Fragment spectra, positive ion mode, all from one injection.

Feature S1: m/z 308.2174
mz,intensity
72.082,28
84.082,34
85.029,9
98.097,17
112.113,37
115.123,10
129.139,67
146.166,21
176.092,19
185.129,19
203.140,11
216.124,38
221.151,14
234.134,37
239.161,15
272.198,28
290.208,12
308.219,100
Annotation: Ion C13H30N3O5+, likely [M+H]+ of C13H29N3O5; structure open. Likely class: Organooxygen compounds. (p = 0.94). Elutes at 1.0 min.
Annotated peaks: 308.219 = C13H30N3O5+ (precursor) | 290.208 = C13H28N3O4+ (H2O lost) | 272.198 = C13H26N3O3+ (2 H2O lost) | 239.161 = C9H23N2O5+ (C4H7N lost) | 234.134 = C10H20NO5+ (C3H10N2 lost) | 221.151 = C9H21N2O4+ (C4H9NO lost) | 216.124 = C10H18NO4+ (C3H12N2O lost) | 203.140 = C9H19N2O3+ | 176.092 = C7H14NO4+ | 146.166 = C7H20N3+ | 129.139 = C7H17N2+ | 115.123 = C6H15N2+ | 112.113 = C7H14N+ | 98.097 = C6H12N+ | 85.029 = C4H5O2+ | 84.082 = C5H10N+ | 72.082 = C4H10N+

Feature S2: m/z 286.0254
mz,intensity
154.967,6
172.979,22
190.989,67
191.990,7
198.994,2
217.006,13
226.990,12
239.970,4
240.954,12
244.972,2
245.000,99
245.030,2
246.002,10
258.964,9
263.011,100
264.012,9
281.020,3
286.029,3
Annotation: Unknown. Elutes at 1.1 min.

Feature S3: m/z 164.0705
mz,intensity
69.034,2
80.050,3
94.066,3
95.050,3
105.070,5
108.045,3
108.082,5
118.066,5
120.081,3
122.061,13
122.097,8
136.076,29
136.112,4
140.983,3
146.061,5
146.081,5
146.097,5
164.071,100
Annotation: Composition C9H10NO2+; not identified further. (p = 1.00). Elutes at 1.0 min.
Annotated peaks: 164.071 = C9H10NO2+ (precursor) | 146.061 = C9H8NO+ (H2O lost) | 136.076 = C8H10NO+ (CO lost) | 122.061 = C7H8NO+ (C2H2O lost) | 120.081 = C8H10N+ (CO2 lost) | 118.066 = C8H8N+ (CH2O2 lost) | 108.082 = C7H10N+ (C2O2 lost) | 108.045 = C6H6NO+ (C3H4O lost) | 105.070 = C8H9+ (CHNO2 lost) | 95.050 = C6H7O+ (C3H3NO lost) | 94.066 = C6H8N+ (C3H2O2 lost) | 80.050 = C5H6N+ (C4H4O2 lost) | 69.034 = C4H5O+ (C5H5NO lost)

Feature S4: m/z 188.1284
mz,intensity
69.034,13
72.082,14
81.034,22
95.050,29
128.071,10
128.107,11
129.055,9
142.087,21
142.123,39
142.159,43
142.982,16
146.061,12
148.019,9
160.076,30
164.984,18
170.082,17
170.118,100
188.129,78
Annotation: Composition C9H18NO3+; not identified further. (p = 0.97). Elutes at 1.0 min.
Annotated peaks: 188.129 = C9H18NO3+ (precursor) | 170.118 = C9H16NO2+ (H2O lost) | 142.123 = C8H16NO+ (CH2O2 lost) | 142.087 = C7H12NO2+ (C2H6O lost) | 129.055 = C6H9O3+ (C3H9N lost) | 128.107 = C7H14NO+ (C2H4O2 lost) | 128.071 = C6H10NO2+ (C3H8O lost) | 95.050 = C6H7O+ (C3H11NO2 lost) | 81.034 = C5H5O+ | 72.082 = C4H10N+ | 69.034 = C4H5O+

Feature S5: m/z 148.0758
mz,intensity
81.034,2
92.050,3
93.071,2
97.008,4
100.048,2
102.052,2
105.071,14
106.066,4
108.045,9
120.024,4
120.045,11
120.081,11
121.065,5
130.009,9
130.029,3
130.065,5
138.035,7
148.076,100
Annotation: Composition C9H10NO+; not identified further. (p = 0.99). Elutes at 0.7 min.
Annotated peaks: 148.076 = C9H10NO+ (precursor) | 130.065 = C9H8N+ (H2O lost) | 121.065 = C8H9O+ (HCN lost) | 120.081 = C8H10N+ (CO lost) | 120.045 = C7H6NO+ (C2H4 lost) | 108.045 = C6H6NO+ (C3H4 lost) | 106.066 = C7H8N+ (C2H2O lost) | 105.071 = C8H9+ (HNCO lost) | 93.071 = C7H9+ (C2HNO lost) | 92.050 = C6H6N+ (C3H4O lost) | 81.034 = C5H5O+ (C4H5N lost)

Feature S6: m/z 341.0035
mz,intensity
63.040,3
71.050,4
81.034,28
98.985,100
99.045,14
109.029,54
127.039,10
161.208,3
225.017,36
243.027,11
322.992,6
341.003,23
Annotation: Ion C6H15O12P2+, likely [M+H]+ of C6H14O12P2; structure open. Likely class: Organooxygen compounds. (p = 0.97). Elutes at 1.0 min.
Chance of each structure for C6H14O12P2 [M+H]+: 1,6-di-O-phosphono-fructose, O=C(COP(=O)(O)O)C(O)C(O)C(O)COP(=O)(O)O: 0.16 | Fosfructose, O=P(O)(O)OCC1OC(O)(COP(=O)(O)O)C(O)C1O: 0.14 | 1D-Myo-inositol 1,3-bisphosphate, O=P(O)(O)OC1C(O)C(O)C(O)C(OP(=O)(O)O)C1O: 0.09 | Glucose-1,6-diphosphate, O=P(O)(O)OCC1OC(OP(=O)(O)O)C(O)C(O)C1O: 0.07 | O=P(O)(O)OCC1OC(O)C(OP(=O)(O)O)C(O)C1O (in silico): 0.04 | something else: 0.50
Annotated peaks: 341.003 = C6H15O12P2+ (precursor) | 243.027 = C6H12O8P+ (H3PO4 lost) | 127.039 = C6H7O3+ | 109.029 = C6H5O2+ | 99.045 = C5H7O2+ | 98.985 = H4O4P+ | 81.034 = C5H5O+

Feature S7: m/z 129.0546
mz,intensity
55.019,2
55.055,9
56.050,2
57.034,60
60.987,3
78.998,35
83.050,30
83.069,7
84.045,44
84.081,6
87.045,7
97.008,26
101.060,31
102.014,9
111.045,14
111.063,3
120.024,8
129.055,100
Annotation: Composition C6H9O3+; not identified further. (p = 0.99). Elutes at 0.8 min.
Annotated peaks: 129.055 = C6H9O3+ (precursor) | 111.045 = C6H7O2+ (H2O lost) | 101.060 = C5H9O2+ (CO lost) | 87.045 = C4H7O2+ (C2H2O lost) | 83.050 = C5H7O+ (CH2O2 lost) | 57.034 = C3H5O+ (C3H4O2 lost) | 55.055 = C4H7+ (C2H2O3 lost)

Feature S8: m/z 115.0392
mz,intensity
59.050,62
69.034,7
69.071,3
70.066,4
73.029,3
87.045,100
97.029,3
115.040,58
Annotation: Ion C5H7O3+, likely [M+H]+ of C5H6O3; structure open. (p = 0.91). Elutes at 0.9 min.
Annotated peaks: 115.040 = C5H7O3+ (precursor) | 87.045 = C4H7O2+ (CO lost) | 69.034 = C4H5O+ (CH2O2 lost) | 59.050 = C3H7O+ (C2O2 lost)

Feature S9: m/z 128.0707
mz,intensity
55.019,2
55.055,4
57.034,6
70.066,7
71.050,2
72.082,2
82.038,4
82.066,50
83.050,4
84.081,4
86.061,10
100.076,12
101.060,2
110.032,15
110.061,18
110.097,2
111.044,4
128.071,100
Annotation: Composition C6H10NO2+; not identified further. (p = 1.00). Elutes at 1.0 min.
Annotated peaks: 128.071 = C6H10NO2+ (precursor) | 111.044 = C6H7O2+ (NH3 lost) | 110.061 = C6H8NO+ (H2O lost) | 101.060 = C5H9O2+ (HCN lost) | 100.076 = C5H10NO+ (CO lost) | 86.061 = C4H8NO+ (C2H2O lost) | 84.081 = C5H10N+ (CO2 lost) | 83.050 = C5H7O+ (CH3NO lost) | 82.066 = C5H8N+ (CH2O2 lost) | 72.082 = C4H10N+ (C2O2 lost) | 70.066 = C4H8N+ (C2H2O2 lost) | 57.034 = C3H5O+ (C3H5NO lost) | 55.055 = C4H7+ (C2H3NO2 lost) | 55.019 = C3H3O+ (C3H7NO lost)

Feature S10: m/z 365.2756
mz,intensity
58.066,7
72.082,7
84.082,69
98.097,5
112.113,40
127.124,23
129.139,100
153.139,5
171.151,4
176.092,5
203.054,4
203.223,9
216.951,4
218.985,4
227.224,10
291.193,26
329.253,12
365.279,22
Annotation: Ion C16H37N4O5+, likely [M+H]+ of C16H36N4O5; structure open. Likely class: Organooxygen compounds. (p = 0.98). Elutes at 1.1 min.
Annotated peaks: 365.279 = C16H37N4O5+ (precursor) | 291.193 = C13H27N2O5+ (C3H10N2 lost) | 227.224 = C12H27N4+ | 203.223 = C10H27N4+ | 176.092 = C7H14NO4+ | 153.139 = C9H17N2+ | 129.139 = C7H17N2+ | 127.124 = C7H15N2+ | 112.113 = C7H14N+ | 98.097 = C6H12N+ | 84.082 = C5H10N+ | 72.082 = C4H10N+ | 58.066 = C3H8N+

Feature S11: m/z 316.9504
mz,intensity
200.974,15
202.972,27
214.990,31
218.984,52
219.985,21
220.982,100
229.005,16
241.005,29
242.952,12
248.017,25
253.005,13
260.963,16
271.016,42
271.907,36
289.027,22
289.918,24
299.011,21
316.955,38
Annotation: Unknown. Elutes at 1.2 min.

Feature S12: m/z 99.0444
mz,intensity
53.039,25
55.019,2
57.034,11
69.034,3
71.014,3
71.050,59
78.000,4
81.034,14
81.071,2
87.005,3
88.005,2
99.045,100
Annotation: Composition C5H7O2+; not identified further. (p = 1.00). Elutes at 0.9 min.
Chance of each structure for C5H6O2 [M+H]+: Furfuryl alcohol, OCc1ccco1: 0.15 | 2-oxopent-3-enal, CC=CC(=O)C=O: 0.06 | 2H-pyran-5-one, O=C1C=CCOC1: 0.03 | something else: 0.76
Annotated peaks: 99.045 = C5H7O2+ (precursor) | 81.034 = C5H5O+ (H2O lost) | 71.050 = C4H7O+ (CO lost) | 71.014 = C3H3O2+ (C2H4 lost) | 69.034 = C4H5O+ (CH2O lost) | 57.034 = C3H5O+ (C2H2O lost) | 53.039 = C4H5+ (CH2O2 lost)

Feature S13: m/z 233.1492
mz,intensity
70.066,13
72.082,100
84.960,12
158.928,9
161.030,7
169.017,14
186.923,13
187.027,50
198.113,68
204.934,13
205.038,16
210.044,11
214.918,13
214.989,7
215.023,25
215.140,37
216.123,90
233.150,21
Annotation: Composition C10H21N2O4+; not identified further. (p = 1.00). Elutes at 1.3 min.
Annotated peaks: 233.150 = C10H21N2O4+ (precursor) | 216.123 = C10H18NO4+ (NH3 lost) | 215.140 = C10H19N2O3+ (H2O lost) | 198.113 = C10H16NO3+ (H2O + NH3 lost) | 72.082 = C4H10N+ | 70.066 = C4H8N+

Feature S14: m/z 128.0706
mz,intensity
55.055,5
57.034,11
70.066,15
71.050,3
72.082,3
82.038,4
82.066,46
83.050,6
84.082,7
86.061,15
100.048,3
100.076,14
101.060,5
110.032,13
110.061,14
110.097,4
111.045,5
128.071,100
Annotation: Composition C6H10NO2+; not identified further. (p = 0.99). Elutes at 0.7 min.
Annotated peaks: 128.071 = C6H10NO2+ (precursor) | 111.045 = C6H7O2+ (NH3 lost) | 110.061 = C6H8NO+ (H2O lost) | 101.060 = C5H9O2+ (HCN lost) | 100.076 = C5H10NO+ (CO lost) | 86.061 = C4H8NO+ (C2H2O lost) | 84.082 = C5H10N+ (CO2 lost) | 83.050 = C5H7O+ (CH3NO lost) | 82.066 = C5H8N+ (CH2O2 lost) | 72.082 = C4H10N+ (C2O2 lost) | 71.050 = C4H7O+ (C2H3NO lost) | 70.066 = C4H8N+ (C2H2O2 lost) | 57.034 = C3H5O+ (C3H5NO lost) | 55.055 = C4H7+ (C2H3NO2 lost)

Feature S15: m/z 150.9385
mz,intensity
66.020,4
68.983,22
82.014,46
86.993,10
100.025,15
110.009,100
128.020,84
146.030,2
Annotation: No confident match or formula. Elutes at 1.2 min.

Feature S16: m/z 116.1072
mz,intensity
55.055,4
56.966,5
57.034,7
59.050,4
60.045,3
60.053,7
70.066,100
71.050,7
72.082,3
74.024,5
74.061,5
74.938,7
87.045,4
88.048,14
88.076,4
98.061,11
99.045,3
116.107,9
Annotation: Composition C6H14NO+; not identified further. (p = 0.99). Elutes at 1.1 min.
Annotated peaks: 116.107 = C6H14NO+ (precursor) | 88.076 = C4H10NO+ (C2H4 lost) | 74.061 = C3H8NO+ (C3H6 lost) | 71.050 = C4H7O+ (C2H7N lost) | 70.066 = C4H8N+ (C2H6O lost) | 59.050 = C3H7O+ (C3H7N lost) | 57.034 = C3H5O+ (C3H9N lost)

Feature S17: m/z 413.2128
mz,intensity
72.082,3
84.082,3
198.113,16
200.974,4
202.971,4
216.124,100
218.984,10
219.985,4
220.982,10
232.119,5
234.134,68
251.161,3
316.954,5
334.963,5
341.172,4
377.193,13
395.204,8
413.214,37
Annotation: Ion C16H33N2O10+, likely [M+H]+ of C16H32N2O10; structure open. Likely class: Organooxygen compounds. (p = 0.92). Elutes at 1.2 min.
Chance of each structure for C16H32N2O10 [M+H]+: O=C(CNCCCCNCC(=O)C(O)C(O)C(O)CO)C(O)C(O)C(O)CO (in silico): 0.06 | OC1COC(O)(CNCCCCNCC2(O)OCC(O)C(O)C2O)C(O)C1O (in silico): 0.05 | something else: 0.89
Annotated peaks: 413.214 = C16H33N2O10+ (precursor) | 395.204 = C16H31N2O9+ (H2O lost) | 377.193 = C16H29N2O8+ (2 H2O lost) | 234.134 = C10H20NO5+ | 232.119 = C10H18NO5+ | 216.124 = C10H18NO4+ | 198.113 = C10H16NO3+

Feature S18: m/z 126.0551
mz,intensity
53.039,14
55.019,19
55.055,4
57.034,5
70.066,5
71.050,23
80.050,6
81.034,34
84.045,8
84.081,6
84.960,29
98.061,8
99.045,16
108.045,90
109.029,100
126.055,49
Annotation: Composition C6H8NO2+; not identified further. (p = 0.99). Elutes at 0.8 min.
Annotated peaks: 126.055 = C6H8NO2+ (precursor) | 109.029 = C6H5O2+ (NH3 lost) | 108.045 = C6H6NO+ (H2O lost) | 99.045 = C5H7O2+ (HCN lost) | 98.061 = C5H8NO+ (CO lost) | 84.045 = C4H6NO+ (C2H2O lost) | 81.034 = C5H5O+ (CH3NO lost) | 80.050 = C5H6N+ (CH2O2 lost) | 71.050 = C4H7O+ (C2HNO lost) | 70.066 = C4H8N+ (C2O2 lost) | 57.034 = C3H5O+ (C3H3NO lost) | 55.019 = C3H3O+ (C3H5NO lost) | 53.039 = C4H5+ (C2H3NO2 lost)

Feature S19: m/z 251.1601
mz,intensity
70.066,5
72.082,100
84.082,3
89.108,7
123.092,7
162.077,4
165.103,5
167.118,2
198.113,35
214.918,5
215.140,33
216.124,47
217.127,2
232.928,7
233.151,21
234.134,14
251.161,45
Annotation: Ion C10H23N2O5+, likely [M+H]+ of C10H22N2O5; structure open. Likely class: Organooxygen compounds. (p = 0.98). Elutes at 1.2 min.
Chance of each structure for C10H22N2O5 [M+H]+: NCCCCNCC(=O)C(O)C(O)C(O)CO (in silico): 0.05 | NCCCCNC1C(O)OC(CO)C(O)C1O (in silico): 0.04 | NCCCCNCC1(O)OC(CO)C(O)C1O (in silico): 0.04 | NCCCCNC(C=O)C(O)C(O)C(O)CO (in silico): 0.03 | something else: 0.84
Annotated peaks: 251.161 = C10H23N2O5+ (precursor) | 234.134 = C10H20NO5+ (NH3 lost) | 233.151 = C10H21N2O4+ (H2O lost) | 216.124 = C10H18NO4+ (H2O + NH3 lost) | 215.140 = C10H19N2O3+ (2 H2O lost) | 198.113 = C10H16NO3+ (2 H2O + NH3 lost) | 165.103 = C9H13N2O+ (CH10O4 lost) | 123.092 = C7H11N2+ | 89.108 = C4H13N2+ | 72.082 = C4H10N+ | 70.066 = C4H8N+

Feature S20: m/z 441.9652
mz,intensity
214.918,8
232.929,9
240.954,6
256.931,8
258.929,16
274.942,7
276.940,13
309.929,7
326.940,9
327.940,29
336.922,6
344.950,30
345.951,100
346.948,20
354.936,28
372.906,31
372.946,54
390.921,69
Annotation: Unknown. Elutes at 1.2 min.

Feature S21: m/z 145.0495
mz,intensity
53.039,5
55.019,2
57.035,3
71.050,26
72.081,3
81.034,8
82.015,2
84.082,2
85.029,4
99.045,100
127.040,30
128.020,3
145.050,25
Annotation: Composition C6H9O4+; not identified further. (p = 1.00). Elutes at 1.1 min.
Annotated peaks: 145.050 = C6H9O4+ (precursor) | 127.040 = C6H7O3+ (H2O lost) | 99.045 = C5H7O2+ (CH2O2 lost) | 85.029 = C4H5O2+ (C2H4O2 lost) | 81.034 = C5H5O+ (CH2O2 + H2O lost) | 71.050 = C4H7O+ (C2H2O3 lost) | 53.039 = C4H5+ (C2H4O4 lost)

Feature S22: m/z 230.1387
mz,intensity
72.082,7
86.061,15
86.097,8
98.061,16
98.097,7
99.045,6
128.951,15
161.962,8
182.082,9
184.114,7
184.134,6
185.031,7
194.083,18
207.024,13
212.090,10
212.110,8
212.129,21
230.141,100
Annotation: Composition C11H20NO4+; not identified further. (p = 0.99). Elutes at 1.0 min.
Annotated peaks: 230.141 = C11H20NO4+ (precursor) | 212.129 = C11H18NO3+ (H2O lost) | 184.134 = C10H18NO2+ (CH2O2 lost) | 182.082 = C9H12NO3+ (C2H8O lost) | 99.045 = C5H7O2+ | 98.097 = C6H12N+ | 98.061 = C5H8NO+ | 86.097 = C5H12N+ | 86.061 = C4H8NO+ | 72.082 = C4H10N+

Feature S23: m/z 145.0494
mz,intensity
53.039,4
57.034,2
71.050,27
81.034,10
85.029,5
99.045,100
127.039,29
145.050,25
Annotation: Composition C6H9O4+; not identified further. (p = 1.00). Elutes at 0.8 min.
Annotated peaks: 145.050 = C6H9O4+ (precursor) | 127.039 = C6H7O3+ (H2O lost) | 99.045 = C5H7O2+ (CH2O2 lost) | 85.029 = C4H5O2+ (C2H4O2 lost) | 81.034 = C5H5O+ (CH2O2 + H2O lost) | 71.050 = C4H7O+ (C2H2O3 lost) | 53.039 = C4H5+ (C2H4O4 lost)

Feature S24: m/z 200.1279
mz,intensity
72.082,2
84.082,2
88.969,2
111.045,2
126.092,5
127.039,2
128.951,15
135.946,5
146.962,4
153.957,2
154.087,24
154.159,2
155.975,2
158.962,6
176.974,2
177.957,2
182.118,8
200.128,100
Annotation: Composition C10H18NO3+; not identified further. (p = 0.98). Elutes at 1.0 min.
Annotated peaks: 200.128 = C10H18NO3+ (precursor) | 182.118 = C10H16NO2+ (H2O lost) | 154.087 = C8H12NO2+ (C2H6O lost) | 127.039 = C6H7O3+ (C4H11N lost) | 126.092 = C7H12NO+ (C3H6O2 lost) | 111.045 = C6H7O2+ (C4H11NO lost) | 84.082 = C5H10N+ | 72.082 = C4H10N+

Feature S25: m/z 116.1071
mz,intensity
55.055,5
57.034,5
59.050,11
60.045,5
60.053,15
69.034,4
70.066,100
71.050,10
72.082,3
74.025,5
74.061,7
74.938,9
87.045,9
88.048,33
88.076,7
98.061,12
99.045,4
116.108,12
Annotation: Composition C6H14NO+; not identified further. (p = 0.99). Elutes at 0.7 min.
Annotated peaks: 116.108 = C6H14NO+ (precursor) | 88.076 = C4H10NO+ (C2H4 lost) | 74.061 = C3H8NO+ (C3H6 lost) | 71.050 = C4H7O+ (C2H7N lost) | 70.066 = C4H8N+ (C2H6O lost) | 60.045 = C2H6NO+ (C4H8 lost) | 59.050 = C3H7O+ (C3H7N lost) | 57.034 = C3H5O+ (C3H9N lost) | 55.055 = C4H7+ (C2H7NO lost)

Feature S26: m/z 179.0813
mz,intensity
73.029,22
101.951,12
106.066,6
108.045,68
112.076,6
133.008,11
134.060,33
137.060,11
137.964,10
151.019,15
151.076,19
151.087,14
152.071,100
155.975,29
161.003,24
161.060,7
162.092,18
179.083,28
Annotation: Composition C9H11N2O2+; not identified further. (p = 0.98). Elutes at 0.9 min.
Annotated peaks: 179.083 = C9H11N2O2+ (precursor) | 152.071 = C8H10NO2+ (HCN lost) | 151.087 = C8H11N2O+ (CO lost) | 137.060 = C8H9O2+ (CH2N2 lost) | 134.060 = C8H8NO+ (CH3NO lost) | 112.076 = C6H10NO+ (C3HNO lost) | 108.045 = C6H6NO+ (C3H5NO lost) | 106.066 = C7H8N+ (C2H3NO2 lost) | 73.029 = C3H5O2+

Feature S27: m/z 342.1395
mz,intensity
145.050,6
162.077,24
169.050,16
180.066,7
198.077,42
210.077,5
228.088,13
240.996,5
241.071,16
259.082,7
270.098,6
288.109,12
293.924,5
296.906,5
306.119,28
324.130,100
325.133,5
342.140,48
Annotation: Ion C12H24NO10+, likely [M+H]+ of C12H23NO10; structure open. (p = 0.97). Elutes at 1.3 min.
Annotated peaks: 342.140 = C12H24NO10+ (precursor) | 324.130 = C12H22NO9+ (H2O lost) | 306.119 = C12H20NO8+ (2 H2O lost) | 288.109 = C12H18NO7+ (3 H2O lost) | 270.098 = C12H16NO6+ (H8O4 lost) | 259.082 = C11H15O7+ (CH9NO3 lost) | 241.071 = C11H13O6+ | 228.088 = C10H14NO5+ | 210.077 = C10H12NO4+ | 198.077 = C9H12NO4+ | 180.066 = C9H10NO3+ | 169.050 = C8H9O4+ | 162.077 = C6H12NO4+ | 145.050 = C6H9O4+

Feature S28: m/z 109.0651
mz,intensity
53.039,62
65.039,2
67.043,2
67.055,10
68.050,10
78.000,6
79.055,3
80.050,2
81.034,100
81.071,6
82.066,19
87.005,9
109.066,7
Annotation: Composition C7H9O+; not identified further. (p = 0.99). Elutes at 0.6 min.
Annotated peaks: 109.066 = C7H9O+ (precursor) | 81.071 = C6H9+ (CO lost) | 81.034 = C5H5O+ (C2H4 lost) | 67.055 = C5H7+ (C2H2O lost) | 53.039 = C4H5+ (C3H4O lost)

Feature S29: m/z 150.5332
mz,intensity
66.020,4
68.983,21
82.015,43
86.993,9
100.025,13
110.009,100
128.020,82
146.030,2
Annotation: Not annotated. Elutes at 1.2 min.

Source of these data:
Source given for the study: cereal vinegar sediment (food)
Mass spectrometer: Q Exactive HF-X
Method: positive mode, HSS T3, Q Exactive HF-X
Material: cereal vinegar sediment
Extract: 80% methanol
Project: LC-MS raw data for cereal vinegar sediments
